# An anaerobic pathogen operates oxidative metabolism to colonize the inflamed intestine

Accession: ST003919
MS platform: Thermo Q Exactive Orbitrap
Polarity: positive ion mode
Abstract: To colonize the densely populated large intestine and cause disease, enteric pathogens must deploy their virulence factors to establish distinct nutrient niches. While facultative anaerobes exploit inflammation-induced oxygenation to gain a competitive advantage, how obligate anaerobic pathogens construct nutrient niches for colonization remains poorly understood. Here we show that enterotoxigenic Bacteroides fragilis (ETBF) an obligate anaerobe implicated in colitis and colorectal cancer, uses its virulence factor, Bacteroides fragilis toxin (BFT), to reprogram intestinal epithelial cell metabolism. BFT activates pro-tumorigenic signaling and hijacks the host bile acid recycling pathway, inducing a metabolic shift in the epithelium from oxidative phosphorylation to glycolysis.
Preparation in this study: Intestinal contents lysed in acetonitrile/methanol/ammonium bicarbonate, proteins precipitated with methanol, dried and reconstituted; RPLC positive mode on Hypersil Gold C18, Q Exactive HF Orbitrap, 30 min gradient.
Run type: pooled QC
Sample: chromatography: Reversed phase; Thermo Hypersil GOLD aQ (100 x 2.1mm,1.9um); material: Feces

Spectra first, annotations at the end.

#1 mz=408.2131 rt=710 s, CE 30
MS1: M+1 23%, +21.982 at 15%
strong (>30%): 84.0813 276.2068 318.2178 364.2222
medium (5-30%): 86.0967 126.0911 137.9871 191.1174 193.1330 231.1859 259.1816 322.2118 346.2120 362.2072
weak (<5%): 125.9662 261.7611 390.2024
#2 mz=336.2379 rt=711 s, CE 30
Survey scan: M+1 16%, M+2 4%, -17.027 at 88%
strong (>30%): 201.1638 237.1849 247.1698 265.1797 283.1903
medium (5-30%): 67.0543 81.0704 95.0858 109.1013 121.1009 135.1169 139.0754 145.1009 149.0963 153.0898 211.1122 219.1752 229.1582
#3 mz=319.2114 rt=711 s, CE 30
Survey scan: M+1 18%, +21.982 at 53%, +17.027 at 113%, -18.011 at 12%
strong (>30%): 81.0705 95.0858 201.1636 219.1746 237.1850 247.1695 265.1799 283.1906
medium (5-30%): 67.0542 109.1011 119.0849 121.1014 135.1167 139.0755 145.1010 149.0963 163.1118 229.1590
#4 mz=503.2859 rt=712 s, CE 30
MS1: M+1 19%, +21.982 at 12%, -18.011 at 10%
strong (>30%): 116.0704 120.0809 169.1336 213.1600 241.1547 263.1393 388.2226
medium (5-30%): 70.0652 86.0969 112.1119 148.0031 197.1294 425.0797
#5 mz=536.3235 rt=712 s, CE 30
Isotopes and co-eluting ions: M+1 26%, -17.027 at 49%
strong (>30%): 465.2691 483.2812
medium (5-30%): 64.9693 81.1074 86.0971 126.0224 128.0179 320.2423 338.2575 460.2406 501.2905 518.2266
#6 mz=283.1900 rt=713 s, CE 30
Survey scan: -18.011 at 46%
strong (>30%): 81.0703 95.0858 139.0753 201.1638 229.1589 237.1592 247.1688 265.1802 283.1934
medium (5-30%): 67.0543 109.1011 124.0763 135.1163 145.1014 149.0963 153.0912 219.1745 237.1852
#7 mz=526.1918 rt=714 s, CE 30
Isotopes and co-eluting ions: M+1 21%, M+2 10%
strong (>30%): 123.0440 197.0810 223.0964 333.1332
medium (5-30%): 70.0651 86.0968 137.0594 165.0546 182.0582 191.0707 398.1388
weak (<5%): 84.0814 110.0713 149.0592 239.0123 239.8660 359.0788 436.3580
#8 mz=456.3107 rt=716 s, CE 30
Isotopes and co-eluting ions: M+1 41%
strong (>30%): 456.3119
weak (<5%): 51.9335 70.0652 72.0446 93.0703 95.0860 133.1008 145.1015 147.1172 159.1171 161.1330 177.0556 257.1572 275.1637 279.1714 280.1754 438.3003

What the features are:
1 (408.2131): C20H30N3O6+; most likely C20H29N3O6 as [M+H]+. No structure assigned.
Peak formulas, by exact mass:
- 390.2024 C20H28N3O5+ (loss of H2O)
- 364.2222 C19H30N3O4+ (loss of CO2)
- 362.2072 C19H28N3O4+ (loss of CH2O2)
- 346.2120 C19H28N3O3+ (loss of CH2O3)
- 322.2118 C17H28N3O3+ (loss of C3H2O3)
- 318.2178 C18H28N3O2+ (loss of C2H2O4)
- 276.2068 C16H26N3O+
- 259.1816 C16H23N2O+
- 231.1859 C15H23N2+
- 193.1330 C11H17N2O+
- 191.1174 C11H15N2O+
- 126.0911 C7H12NO+
- 86.0967 C5H12N+
- 84.0813 C5H10N+
2 (336.2379): C16H34NO6+; most likely C16H30O6 as [M+NH4]+. No structure assigned. Likely class: Fatty Acyls. Estimated probability 0.90.
Peak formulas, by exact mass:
- 283.1903 C16H27O4+ (loss of 2 H2O + NH3)
- 265.1797 C16H25O3+ (loss of H9NO3)
- 247.1698 C16H23O2+ (loss of H11NO4)
- 237.1849 C15H25O2+ (loss of CH9NO4)
- 219.1752 C15H23O+
- 201.1638 C15H21+
- 149.0963 C10H13O+
- 145.1009 C11H13+
- 139.0754 C8H11O2+
- 135.1169 C10H15+
- 121.1009 C9H13+
- 109.1013 C8H13+
- 95.0858 C7H11+
- 81.0704 C6H9+
- 67.0543 C5H7+
Structure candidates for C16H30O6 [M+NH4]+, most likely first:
- 7,8-dihydroxyhexadecanedioic acid, O=C(O)CCCCCCCC(O)C(O)CCCCCC(=O)O 14%
- not listed 86%
3 (319.2114): C16H31O6+; most likely C16H30O6 as [M+H]+. No structure assigned. Estimated probability 0.99.
Peak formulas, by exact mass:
- 283.1906 C16H27O4+ (loss of 2 H2O)
- 265.1799 C16H25O3+ (loss of 3 H2O)
- 247.1695 C16H23O2+ (loss of H8O4)
- 237.1850 C15H25O2+ (loss of CH6O4)
- 229.1590 C16H21O+ (loss of H10O5)
- 219.1746 C15H23O+
- 201.1636 C15H21+
- 163.1118 C11H15O+
- 149.0963 C10H13O+
- 145.1010 C11H13+
- 139.0755 C8H11O2+
- 135.1167 C10H15+
- 121.1014 C9H13+
- 119.0849 C9H11+
- 109.1011 C8H13+
- 95.0858 C7H11+
- 81.0705 C6H9+
- 67.0542 C5H7+
Structure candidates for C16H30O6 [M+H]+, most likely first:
- 7,8-dihydroxyhexadecanedioic acid, O=C(O)CCCCCCCC(O)C(O)CCCCCC(=O)O 23%
- not listed 77%
4 (503.2859): Ion formula C26H39N4O6+; adduct and structure open.
Peak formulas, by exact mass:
- 388.2226 C21H30N3O4+
- 263.1393 C14H19N2O3+
- 241.1547 C12H21N2O3+
- 213.1600 C11H21N2O2+
- 197.1294 C10H17N2O2+
- 169.1336 C9H17N2O+
- 120.0809 C8H10N+
- 116.0704 C5H10NO2+
- 112.1119 C7H14N+
- 86.0969 C5H12N+
- 70.0652 C4H8N+
5 (536.3235): No annotation.
6 (283.1900): Not annotated.
7 (526.1918): C24H32NO12+; most likely C24H28O12 as [M+NH4]+. No structure assigned. Likely class: Isoflavonoids. Estimated probability 0.93.
Peak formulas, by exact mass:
- 333.1332 C18H21O6+
- 223.0964 C12H15O4+
- 197.0810 C10H13O4+
- 191.0707 C11H11O3+
- 182.0582 C9H10O4+•
- 165.0546 C9H9O3+
- 149.0592 C9H9O2+
- 137.0594 C8H9O2+
- 123.0440 C7H7O2+
8 (456.3107): Best ion formula, uncertain: C28H42NO4+. Likely class: Steroids and steroid derivatives. Estimated probability 0.78.
Peak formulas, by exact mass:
- 456.3119 precursor
- 438.3003 C28H40NO3+ (loss of H2O)
- 275.1637 C17H23O3+
- 177.0556 C10H9O3+
- 161.1330 C12H17+
- 159.1171 C12H15+
- 147.1172 C11H15+
- 145.1015 C11H13+
- 133.1008 C10H13+
- 95.0860 C7H11+
- 93.0703 C7H9+
- 72.0446 C3H6NO+
- 70.0652 C4H8N+
